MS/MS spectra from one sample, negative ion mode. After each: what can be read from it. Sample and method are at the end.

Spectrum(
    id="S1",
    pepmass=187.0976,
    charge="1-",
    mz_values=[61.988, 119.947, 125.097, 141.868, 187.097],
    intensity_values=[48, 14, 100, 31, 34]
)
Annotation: Ion formula C9H15O4-; adduct and structure open. Eluted at 8.5 min. CE 35.
Peak assignments: m/z 187.097 precursor | m/z 125.097 C8H13O-

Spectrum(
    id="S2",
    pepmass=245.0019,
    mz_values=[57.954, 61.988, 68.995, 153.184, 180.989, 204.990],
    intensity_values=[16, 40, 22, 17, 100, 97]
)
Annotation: Unknown. Eluted at 8.5 min. CE 35.

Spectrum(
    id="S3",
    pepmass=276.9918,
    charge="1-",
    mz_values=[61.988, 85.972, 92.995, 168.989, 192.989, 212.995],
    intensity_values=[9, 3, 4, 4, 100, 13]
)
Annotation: Ion formula C6H4F6NaO4-; adduct and structure open. Another ion of the same compound would help confirm this. Eluted at 8.5 min. CE 35.
Peak assignments: m/z 212.995 C5H3F5NaO2- | m/z 192.989 C5H2F4NaO2-

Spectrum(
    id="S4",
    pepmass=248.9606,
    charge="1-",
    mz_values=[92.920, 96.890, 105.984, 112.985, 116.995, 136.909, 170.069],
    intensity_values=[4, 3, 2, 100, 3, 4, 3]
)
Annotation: Unassigned. Eluted at 8.7 min. CE 35.

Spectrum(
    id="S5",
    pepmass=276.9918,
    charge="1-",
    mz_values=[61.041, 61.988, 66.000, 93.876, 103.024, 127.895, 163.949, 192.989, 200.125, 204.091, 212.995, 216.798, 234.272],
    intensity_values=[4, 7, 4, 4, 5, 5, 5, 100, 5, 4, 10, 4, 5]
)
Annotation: Ion formula C6H4F6NaO4-; adduct and structure open. Another ion of the same compound would help confirm this. Eluted at 8.7 min. CE 35.
Peak assignments: m/z 212.995 C5H3F5NaO2- | m/z 192.989 C5H2F4NaO2-

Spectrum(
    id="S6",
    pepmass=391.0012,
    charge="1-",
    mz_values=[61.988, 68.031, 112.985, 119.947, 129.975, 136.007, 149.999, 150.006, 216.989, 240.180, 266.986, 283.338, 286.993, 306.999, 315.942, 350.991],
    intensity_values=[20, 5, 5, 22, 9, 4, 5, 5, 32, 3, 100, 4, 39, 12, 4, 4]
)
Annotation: Unassigned. Eluted at 8.7 min. CE 35.

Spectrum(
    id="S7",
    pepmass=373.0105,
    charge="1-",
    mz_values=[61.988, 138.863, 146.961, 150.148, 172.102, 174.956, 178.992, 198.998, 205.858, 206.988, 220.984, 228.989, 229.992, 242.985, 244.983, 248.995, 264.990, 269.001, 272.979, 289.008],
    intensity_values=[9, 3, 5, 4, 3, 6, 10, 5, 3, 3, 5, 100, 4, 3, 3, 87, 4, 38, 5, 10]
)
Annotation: Unknown. Eluted at 8.8 min. CE 35.

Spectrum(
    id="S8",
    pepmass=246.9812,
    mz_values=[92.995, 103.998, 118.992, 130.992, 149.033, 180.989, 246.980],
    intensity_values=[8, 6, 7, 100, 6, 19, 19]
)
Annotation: No confident match or formula. Eluted at 8.9 min. CE 35.

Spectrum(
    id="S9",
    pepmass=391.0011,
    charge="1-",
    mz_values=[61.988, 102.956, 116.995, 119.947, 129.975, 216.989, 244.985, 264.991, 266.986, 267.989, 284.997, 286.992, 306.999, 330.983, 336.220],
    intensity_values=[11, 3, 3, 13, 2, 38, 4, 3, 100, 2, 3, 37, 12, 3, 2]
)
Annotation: Not annotated. Eluted at 8.9 min. CE 35.

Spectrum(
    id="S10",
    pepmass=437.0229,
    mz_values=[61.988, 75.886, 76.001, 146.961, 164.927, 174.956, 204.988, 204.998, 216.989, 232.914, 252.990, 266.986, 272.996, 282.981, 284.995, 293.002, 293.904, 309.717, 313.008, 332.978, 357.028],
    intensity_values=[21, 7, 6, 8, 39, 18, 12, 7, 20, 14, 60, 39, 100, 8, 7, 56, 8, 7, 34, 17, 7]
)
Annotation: Not annotated. Eluted at 9.0 min. CE 35.

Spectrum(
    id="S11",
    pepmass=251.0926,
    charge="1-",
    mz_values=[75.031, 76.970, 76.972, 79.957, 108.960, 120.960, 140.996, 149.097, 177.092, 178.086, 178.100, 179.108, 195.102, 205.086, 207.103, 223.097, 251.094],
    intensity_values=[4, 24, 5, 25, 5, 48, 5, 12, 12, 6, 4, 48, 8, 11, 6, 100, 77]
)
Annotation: Ion formula C13H15O5-; adduct and structure open. Eluted at 9.1 min. CE 35.
Peak assignments: m/z 251.094 precursor | m/z 223.097 C12H15O4- | m/z 207.103 C12H15O3- | m/z 205.086 C12H13O3- | m/z 195.102 C11H15O3- | m/z 179.108 C11H15O2- | m/z 177.092 C11H13O2- | m/z 149.097 C10H13O-

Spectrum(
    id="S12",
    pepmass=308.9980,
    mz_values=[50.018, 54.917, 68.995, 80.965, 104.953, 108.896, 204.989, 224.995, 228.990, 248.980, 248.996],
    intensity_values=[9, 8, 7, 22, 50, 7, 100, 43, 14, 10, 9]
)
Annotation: Not annotated. Eluted at 9.1 min. CE 35.

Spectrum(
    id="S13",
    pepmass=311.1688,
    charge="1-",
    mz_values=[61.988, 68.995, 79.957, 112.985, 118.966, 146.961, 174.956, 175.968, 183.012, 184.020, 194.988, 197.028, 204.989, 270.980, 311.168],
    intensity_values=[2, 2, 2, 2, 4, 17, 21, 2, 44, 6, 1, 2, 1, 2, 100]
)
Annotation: C17H27O3S-; most likely C17H28O3S as [M-H]-. No structure assigned. Class: Benzene and substituted derivatives. Eluted at 9.1 min. CE 35.
Ranked candidates for C17H28O3S [M-H]-: 4-undecan-3-ylbenzenesulfonic acid, CCCCCCCCC(CC)c1ccc(S(=O)(=O)O)cc1: 0.12 | 4-undecan-6-ylbenzenesulfonic acid, CCCCCC(CCCCC)c1ccc(S(=O)(=O)O)cc1: 0.11 | 4-undecan-2-ylbenzenesulfonic acid, CCCCCCCCCC(C)c1ccc(S(=O)(=O)O)cc1: 0.06 | C11-LAS, CCCCCCC(CCCC)c1ccc(S(=O)(=O)O)cc1: 0.05 | something else: 0.66
Peak assignments: m/z 311.168 precursor | m/z 184.020 C8H8O3S-• | m/z 183.012 C8H7O3S-

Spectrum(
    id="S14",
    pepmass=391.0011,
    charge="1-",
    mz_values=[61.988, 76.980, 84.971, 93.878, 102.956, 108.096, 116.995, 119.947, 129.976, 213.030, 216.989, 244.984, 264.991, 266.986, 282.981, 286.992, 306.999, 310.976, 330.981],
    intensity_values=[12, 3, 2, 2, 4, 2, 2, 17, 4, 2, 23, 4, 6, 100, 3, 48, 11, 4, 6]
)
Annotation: No confident match or formula. Eluted at 9.1 min. CE 35.

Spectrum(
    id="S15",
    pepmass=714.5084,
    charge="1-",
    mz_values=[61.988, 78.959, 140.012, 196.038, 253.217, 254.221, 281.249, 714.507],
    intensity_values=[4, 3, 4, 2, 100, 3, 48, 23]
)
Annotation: [M-H]- of PE 16:1_18:1, C39H74NO8P (rule-based lipid annotation). Chain lengths come from the fragments; sn-positions and double-bond positions are open. Eluted at 9.2 min. CE 35.
Peak assignments: m/z 714.507 precursor | m/z 281.249 C18H33O2- | m/z 253.217 C16H29O2-

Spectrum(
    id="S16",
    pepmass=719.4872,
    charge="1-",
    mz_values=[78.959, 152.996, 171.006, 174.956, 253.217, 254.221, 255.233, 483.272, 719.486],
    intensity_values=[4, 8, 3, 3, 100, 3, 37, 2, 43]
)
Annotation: Level 3: PG 16:0_16:1 | C38H73O10P | [M-H]-. Eluted at 9.2 min. CE 35.
Peak assignments: m/z 719.486 precursor | m/z 255.233 C16H31O2- | m/z 253.217 C16H29O2- | m/z 152.996 C3H6O5P- | m/z 78.959 O3P-

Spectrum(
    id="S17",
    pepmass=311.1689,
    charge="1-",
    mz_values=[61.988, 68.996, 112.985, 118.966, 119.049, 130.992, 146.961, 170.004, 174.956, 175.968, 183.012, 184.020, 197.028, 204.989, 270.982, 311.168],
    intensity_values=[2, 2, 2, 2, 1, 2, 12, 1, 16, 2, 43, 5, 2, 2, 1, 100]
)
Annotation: C17H27O3S-; most likely C17H28O3S as [M-H]-. No structure assigned. Class: Benzene and substituted derivatives. Eluted at 9.2 min. CE 35.
Ranked candidates for C17H28O3S [M-H]-: 4-undecan-3-ylbenzenesulfonic acid, CCCCCCCCC(CC)c1ccc(S(=O)(=O)O)cc1: 0.12 | 4-undecan-6-ylbenzenesulfonic acid, CCCCCC(CCCCC)c1ccc(S(=O)(=O)O)cc1: 0.11 | 4-undecan-2-ylbenzenesulfonic acid, CCCCCCCCCC(C)c1ccc(S(=O)(=O)O)cc1: 0.06 | C11-LAS, CCCCCCC(CCCC)c1ccc(S(=O)(=O)O)cc1: 0.05 | something else: 0.66
Peak assignments: m/z 311.168 precursor | m/z 197.028 C9H9O3S- | m/z 184.020 C8H8O3S-• | m/z 183.012 C8H7O3S-

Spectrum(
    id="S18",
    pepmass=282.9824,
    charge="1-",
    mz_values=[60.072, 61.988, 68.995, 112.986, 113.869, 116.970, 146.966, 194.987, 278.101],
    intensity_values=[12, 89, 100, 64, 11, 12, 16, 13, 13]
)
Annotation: No annotation. Eluted at 9.2 min. CE 35.

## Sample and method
Organism or sample type: Vibrio cholerae
Mass spectrometer: Thermo Fusion Orbitrap
Material: bacterial cells
Strain: N16961 background
Method: rp neg
Run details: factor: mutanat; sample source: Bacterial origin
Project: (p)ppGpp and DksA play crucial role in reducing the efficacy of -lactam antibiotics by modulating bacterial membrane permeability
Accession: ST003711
